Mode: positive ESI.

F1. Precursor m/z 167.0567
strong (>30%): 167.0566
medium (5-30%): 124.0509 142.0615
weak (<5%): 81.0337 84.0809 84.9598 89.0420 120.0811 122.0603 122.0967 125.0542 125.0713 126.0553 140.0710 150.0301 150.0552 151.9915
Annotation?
Main product ions: 150.0301 C6H4N3O2+, 124.0509 C5H6N3O+. Ion C6H7N4O2+, likely [M+H]+ of C6H6N4O2; structure open. Confidence 0.92. Eluted at 0.4 min.
Candidates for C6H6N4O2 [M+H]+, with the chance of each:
- 29% 7-methylxanthine, Cn1cnc2nc(O)nc(O)c21
- 8% 3-Methylxanthine, Cn1c(=O)[nH]c(=O)c2[nH]cnc21
- 3% Oc1nc(O)nc(NC2C=C2)n1 (in silico)
- 60% none of these

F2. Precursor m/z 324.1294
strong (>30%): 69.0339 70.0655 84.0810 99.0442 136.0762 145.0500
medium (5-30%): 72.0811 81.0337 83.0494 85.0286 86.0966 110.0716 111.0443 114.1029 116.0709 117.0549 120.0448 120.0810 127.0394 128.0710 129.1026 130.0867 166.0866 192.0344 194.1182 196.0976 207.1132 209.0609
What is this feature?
Fragments: 145.0500 C6H9O4+, 99.0442 C5H7O2+. The ion is C12H22NO9+. Confidence 0.93. Eluted at 0.5 min.

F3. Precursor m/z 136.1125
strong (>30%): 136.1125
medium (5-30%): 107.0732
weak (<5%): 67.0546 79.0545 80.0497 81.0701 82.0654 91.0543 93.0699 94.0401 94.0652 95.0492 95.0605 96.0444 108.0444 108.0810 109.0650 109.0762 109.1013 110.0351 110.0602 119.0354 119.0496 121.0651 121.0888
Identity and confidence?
Fragments: 109.1013 C8H13+, 91.0543 C7H7+, 81.0701 C6H9+, 80.0497 C5H6N+. The ion is C9H14N+. Confidence 1.00. Eluted at 0.5 min.

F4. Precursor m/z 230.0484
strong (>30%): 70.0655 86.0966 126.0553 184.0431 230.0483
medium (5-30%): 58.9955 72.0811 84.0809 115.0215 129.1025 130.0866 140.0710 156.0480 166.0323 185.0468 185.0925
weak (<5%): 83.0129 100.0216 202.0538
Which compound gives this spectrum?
Main product ions: 184.0431 C8H10NO2S+, 140.0710 C7H10NO2+, 126.0553 C6H8NO2+, 115.0215 C5H7OS+, 84.0809 C5H10N+, 70.0655 C4H8N+. Ion C9H12NO4S+, likely [M+H]+ of C9H11NO4S; structure open. Class: Carboxylic acids and derivatives. Confidence 0.79. Eluted at 0.6 min.
Candidates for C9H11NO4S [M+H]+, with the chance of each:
- 7% CC1=C(C)C(=O)N(C(CS)C(=O)O)C1=O (in silico)
- 5% CC1=C(O)C(=O)C2(C)SCC(C(=O)O)N12
- 88% none of these

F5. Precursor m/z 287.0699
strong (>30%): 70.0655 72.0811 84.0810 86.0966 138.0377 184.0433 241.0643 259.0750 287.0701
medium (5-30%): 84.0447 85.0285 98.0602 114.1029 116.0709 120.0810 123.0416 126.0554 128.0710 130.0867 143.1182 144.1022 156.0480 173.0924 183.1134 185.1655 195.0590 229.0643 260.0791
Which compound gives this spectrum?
Assigned ions: 259.0750 C10H15N2O4S+, 138.0377 C7H8NS+, 72.0811 C4H10N+. Ion C11H15N2O5S+, likely [M+H]+ of C11H14N2O5S; structure open. Confidence 0.73. Eluted at 0.7 min.

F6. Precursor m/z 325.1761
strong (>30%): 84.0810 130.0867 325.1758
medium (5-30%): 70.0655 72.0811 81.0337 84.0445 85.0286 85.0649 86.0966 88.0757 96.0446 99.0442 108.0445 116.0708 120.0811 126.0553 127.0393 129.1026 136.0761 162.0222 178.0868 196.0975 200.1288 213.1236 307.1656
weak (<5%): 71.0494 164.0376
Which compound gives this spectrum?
Fragments: 196.0975 C10H14NO3+, 130.0867 C6H12NO2+, 126.0553 C6H8NO2+, 86.0966 C5H12N+, 84.0810 C5H10N+, 70.0655 C4H8N+. Ion formula probably C16H25N2O5+. Confidence 0.86. Eluted at 0.7 min.

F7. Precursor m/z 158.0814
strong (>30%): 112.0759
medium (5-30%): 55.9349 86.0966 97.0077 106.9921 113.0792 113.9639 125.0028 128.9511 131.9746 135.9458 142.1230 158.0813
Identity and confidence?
Fragments: 112.0759 C6H10NO+, 86.0966 C5H12N+. Ion C7H12NO3+, likely [M+H]+ of C7H11NO3; structure open. Confidence 0.93. Eluted at 0.8 min.

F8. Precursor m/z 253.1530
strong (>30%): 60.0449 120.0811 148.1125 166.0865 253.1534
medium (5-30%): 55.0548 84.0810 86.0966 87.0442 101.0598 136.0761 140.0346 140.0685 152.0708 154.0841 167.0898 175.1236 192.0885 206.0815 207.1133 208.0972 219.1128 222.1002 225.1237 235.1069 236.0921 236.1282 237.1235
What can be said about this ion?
Ion C11H22N2NaO3+, likely [M+Na]+ of C11H22N2O3; structure open. Class: Carboxylic acids and derivatives. Confidence 0.93. Eluted at 0.8 min.
Candidates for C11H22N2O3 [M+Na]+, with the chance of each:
- 5% ValylIsoleucine, CCC(C)C(NC(=O)C(N)C(C)C)C(=O)O
- 4% Valylleucine, CC(C)CC(NC(=O)C(N)C(C)C)C(=O)O
- 3% H-Ile-Val-OH, CCC(C)C(N)C(=O)NC(C(=O)O)C(C)C
- 3% Leucylvaline, CC(C)CC(N)C(=O)NC(C(=O)O)C(C)C
- 85% none of these

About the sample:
Organism: Homo sapiens
Acquired on: Q Exactive
Preparation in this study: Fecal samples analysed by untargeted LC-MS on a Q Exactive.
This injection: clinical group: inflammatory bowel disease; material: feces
Dataset: IBD Stool Samples Metabolomics
